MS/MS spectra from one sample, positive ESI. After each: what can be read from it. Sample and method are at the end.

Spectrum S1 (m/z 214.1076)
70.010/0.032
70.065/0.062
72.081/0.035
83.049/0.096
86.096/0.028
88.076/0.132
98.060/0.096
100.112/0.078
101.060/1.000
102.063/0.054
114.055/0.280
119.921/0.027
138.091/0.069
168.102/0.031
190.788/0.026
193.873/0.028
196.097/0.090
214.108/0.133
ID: Likely formula C10H15NO4 ([M+H]+, ion C10H16NO4+). Confidence 0.86. Retention 0.5 min.
Annotated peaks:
m/z 70.065 C4H8N+
m/z 83.049 C5H7O+
m/z 88.076 C4H10NO+
m/z 98.060 C5H8NO+
m/z 100.112 C6H14N+
m/z 101.060 C5H9O2+
m/z 114.055 C5H8NO2+
m/z 138.091 C8H12NO+ (C2H4O3 lost)
m/z 196.097 C10H14NO3+ (H2O lost)
m/z 214.108 C10H16NO4+ (precursor)

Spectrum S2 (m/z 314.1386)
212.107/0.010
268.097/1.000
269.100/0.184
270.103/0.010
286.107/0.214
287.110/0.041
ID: Best structure, with high confidence: Coumarin 314, CCOC(=O)c1cc2cc3c4c(c2oc1=O)CCCN4CCC3 (C18H19NO4, [M+H]+). Class: Coumarins and derivatives. Confidence 0.94. Retention 4.6 min.
Candidates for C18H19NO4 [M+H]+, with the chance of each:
Coumarin 314, CCOC(=O)c1cc2cc3c4c(c2oc1=O)CCCN4CCC3, p=0.94
not listed, p=0.06
Annotated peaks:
m/z 268.097 C16H14NO3+ (C2H6O lost)
m/z 286.107 C16H16NO4+ (C2H4 lost)

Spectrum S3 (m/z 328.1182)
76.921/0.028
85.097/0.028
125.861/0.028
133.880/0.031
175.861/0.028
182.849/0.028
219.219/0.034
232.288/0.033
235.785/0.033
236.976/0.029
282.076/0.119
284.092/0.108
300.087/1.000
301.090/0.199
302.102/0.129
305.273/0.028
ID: Likely formula C18H17NO5 ([M+H]+, ion C18H18NO5+). Confidence 0.90. Retention 3.9 min.
Annotated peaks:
m/z 282.076 C16H12NO4+ (C2H6O lost)
m/z 284.092 C16H14NO4+ (C2H4O lost)
m/z 300.087 C16H14NO5+ (C2H4 lost)
m/z 302.102 C16H16NO5+ (C2H2 lost)

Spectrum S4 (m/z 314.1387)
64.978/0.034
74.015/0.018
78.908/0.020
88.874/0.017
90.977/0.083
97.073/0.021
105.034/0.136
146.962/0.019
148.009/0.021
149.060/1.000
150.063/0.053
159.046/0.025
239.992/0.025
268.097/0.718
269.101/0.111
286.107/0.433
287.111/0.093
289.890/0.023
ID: Composition C18H20NO4+; not identified further. Class: Coumarins and derivatives. Confidence 1.00. Retention 5.0 min.
Annotated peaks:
m/z 105.034 C7H5O+
m/z 149.060 C9H9O2+
m/z 268.097 C16H14NO3+ (C2H6O lost)
m/z 286.107 C16H16NO4+ (C2H4 lost)

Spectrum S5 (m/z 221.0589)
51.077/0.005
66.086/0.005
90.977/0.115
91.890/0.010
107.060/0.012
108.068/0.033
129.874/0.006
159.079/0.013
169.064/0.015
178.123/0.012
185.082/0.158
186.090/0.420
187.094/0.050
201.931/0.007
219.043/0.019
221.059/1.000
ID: Likely formula C10H9ClN4 ([M+H]+, ion C10H10ClN4+). Confidence 0.86. Retention 2.8 min.
Candidates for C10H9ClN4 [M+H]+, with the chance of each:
4-N-(6-chloropyridazin-3-yl)benzene-1,4-diamine, Nc1ccc(Nc2ccc(Cl)nn2)cc1, p=0.07
Nc1ccc(Nc2nccc(Cl)n2)cc1 (in silico), p=0.06
4-N-(5-chloropyrimidin-2-yl)benzene-1,4-diamine, Nc1ccc(Nc2ncc(Cl)cn2)cc1, p=0.06
not listed, p=0.81
Annotated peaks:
m/z 185.082 C10H9N4+ (HCl lost)
m/z 186.090 C10H10N4+•
m/z 221.059 C10H10ClN4+ (precursor)

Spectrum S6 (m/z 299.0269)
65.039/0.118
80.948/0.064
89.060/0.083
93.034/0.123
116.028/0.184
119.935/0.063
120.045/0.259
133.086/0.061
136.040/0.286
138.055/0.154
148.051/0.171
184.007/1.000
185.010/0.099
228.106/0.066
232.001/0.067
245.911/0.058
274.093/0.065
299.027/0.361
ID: Likely formula C10H10N4O3S2 ([M+H]+, ion C10H11N4O3S2+). Class: Benzene and substituted derivatives. Confidence 0.97. Retention 2.7 min.
Candidates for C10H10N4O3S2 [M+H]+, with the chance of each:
Cc1nnc(NS(=O)(=O)c2ccc(NC=O)cc2)s1 (in silico), p=0.22
not listed, p=0.78
Annotated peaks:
m/z 65.039 C5H5+
m/z 93.034 C6H5O+
m/z 116.028 C3H6N3S+
m/z 120.045 C7H6NO+
m/z 136.040 C7H6NO2+
m/z 138.055 C7H8NO2+
m/z 148.051 C7H6N3O+
m/z 184.007 C7H6NO3S+
m/z 299.027 C10H11N4O3S2+ (precursor)

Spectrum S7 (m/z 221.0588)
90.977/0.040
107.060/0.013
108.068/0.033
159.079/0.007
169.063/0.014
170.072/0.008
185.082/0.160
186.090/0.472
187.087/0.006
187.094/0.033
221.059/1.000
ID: Likely formula C10H9ClN4 ([M+H]+, ion C10H10ClN4+). Confidence 0.91. Retention 0.9 min.
Candidates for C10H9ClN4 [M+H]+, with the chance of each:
4-N-(5-chloropyrimidin-2-yl)benzene-1,4-diamine, Nc1ccc(Nc2ncc(Cl)cn2)cc1, p=0.27
Nc1ccc(Nc2nccc(Cl)n2)cc1 (in silico), p=0.12
4-N-(6-chloropyridazin-3-yl)benzene-1,4-diamine, Nc1ccc(Nc2ccc(Cl)nn2)cc1, p=0.03
not listed, p=0.58
Annotated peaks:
m/z 185.082 C10H9N4+ (HCl lost)
m/z 186.090 C10H10N4+•
m/z 221.059 C10H10ClN4+ (precursor)

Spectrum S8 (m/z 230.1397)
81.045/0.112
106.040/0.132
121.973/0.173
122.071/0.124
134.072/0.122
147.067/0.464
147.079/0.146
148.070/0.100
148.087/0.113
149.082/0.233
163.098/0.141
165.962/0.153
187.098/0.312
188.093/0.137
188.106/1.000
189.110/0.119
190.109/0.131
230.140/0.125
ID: Composition C12H16N5+; not identified further. Another ion of the same compound would help confirm this. Confidence 0.93. Retention 7.8 min.
Annotated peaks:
m/z 81.045 C4H5N2+
m/z 106.040 C5H4N3+
m/z 122.071 C6H8N3+
m/z 134.072 C7H8N3+ (C5H8N2 lost)
m/z 147.067 C7H7N4+ (C5H9N lost)
m/z 147.079 C8H9N3+•
m/z 148.087 C8H10N3+ (C4H6N2 lost)
m/z 149.082 C7H9N4+ (C5H7N lost)
m/z 163.098 C8H11N4+ (C4H5N lost)
m/z 187.098 C10H11N4+ (C2H5N lost)
m/z 188.093 C9H10N5+ (C3H6 lost)
m/z 188.106 C10H12N4+•
m/z 230.140 C12H16N5+ (precursor)

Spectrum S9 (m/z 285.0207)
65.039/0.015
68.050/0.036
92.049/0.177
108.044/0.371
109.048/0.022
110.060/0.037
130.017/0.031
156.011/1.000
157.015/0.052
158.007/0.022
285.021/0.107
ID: Putatively Sulfachloropyridazine (C10H9ClN4O2S, [M+H]+): Nc1ccc(S(=O)(=O)Nc2ccc(Cl)nn2)cc1 Could also be Sulfaclozine (Nc1ccc(S(=O)(=O)Nc2cncc(Cl)n2)cc1). Belongs to Benzene and substituted derivatives. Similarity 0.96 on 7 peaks. Retention 2.8 min.
Annotated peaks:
m/z 65.039 C5H5+
m/z 68.050 C4H6N+
m/z 92.049 C6H6N+
m/z 108.044 C6H6NO+
m/z 110.060 C6H8NO+
m/z 130.017 C4H5ClN3+
m/z 156.011 C6H6NO2S+
m/z 285.021 C10H10ClN4O2S+ (precursor)

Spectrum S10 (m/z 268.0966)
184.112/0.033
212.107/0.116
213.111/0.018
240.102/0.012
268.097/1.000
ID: Composition C16H14NO3+; not identified further. Class: Coumarins and derivatives. Confidence 0.99. Retention 4.6 min.
Candidates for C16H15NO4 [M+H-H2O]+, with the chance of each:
Coumarin 343, O=C(O)c1cc2cc3c4c(c2oc1=O)CCCN4CCC3, p=0.30
not listed, p=0.70
Annotated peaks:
m/z 184.112 C13H14N+ (C3O3 lost)
m/z 212.107 C14H14NO+ (C2O2 lost)
m/z 240.102 C15H14NO2+ (CO lost)
m/z 268.097 C16H14NO3+ (precursor)

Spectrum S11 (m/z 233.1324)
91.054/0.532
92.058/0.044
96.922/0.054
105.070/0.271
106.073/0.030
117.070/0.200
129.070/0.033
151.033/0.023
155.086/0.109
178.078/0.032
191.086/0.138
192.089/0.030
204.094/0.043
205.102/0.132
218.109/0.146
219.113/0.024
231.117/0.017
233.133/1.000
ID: Composition C18H17+; not identified further. Confidence 1.00. Retention 3.8 min.
Annotated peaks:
m/z 91.054 C7H7+
m/z 105.070 C8H9+
m/z 117.070 C9H9+
m/z 129.070 C10H9+
m/z 155.086 C12H11+ (C6H6 lost)
m/z 191.086 C15H11+ (C3H6 lost)
m/z 205.102 C16H13+ (C2H4 lost)
m/z 218.109 C17H14+•
m/z 233.133 C18H17+ (precursor)

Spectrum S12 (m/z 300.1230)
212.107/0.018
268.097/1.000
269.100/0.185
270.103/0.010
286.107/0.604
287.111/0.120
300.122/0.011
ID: Likely formula C17H17NO4 ([M+H]+, ion C17H18NO4+). Class: Coumarins and derivatives. Confidence 0.97. Retention 4.3 min.
Candidates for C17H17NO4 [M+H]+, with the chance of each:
COC(=O)c1cc2cc3c4c(c2oc1=O)CCCN4CCC3 (in silico), p=0.20
not listed, p=0.80
Annotated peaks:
m/z 268.097 C16H14NO3+ (CH4O lost)
m/z 286.107 C16H16NO4+ (CH2 lost)
m/z 300.122 C17H18NO4+ (precursor)

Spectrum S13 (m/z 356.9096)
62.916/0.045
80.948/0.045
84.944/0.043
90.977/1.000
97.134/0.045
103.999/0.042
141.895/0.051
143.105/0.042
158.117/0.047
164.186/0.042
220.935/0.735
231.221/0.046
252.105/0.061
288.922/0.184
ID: No confident match or formula. Retention 4.2 min.

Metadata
Acquired on: Q Exactive
Preparation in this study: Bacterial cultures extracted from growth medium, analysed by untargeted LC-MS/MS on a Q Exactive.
Run type: pooled QC
Project: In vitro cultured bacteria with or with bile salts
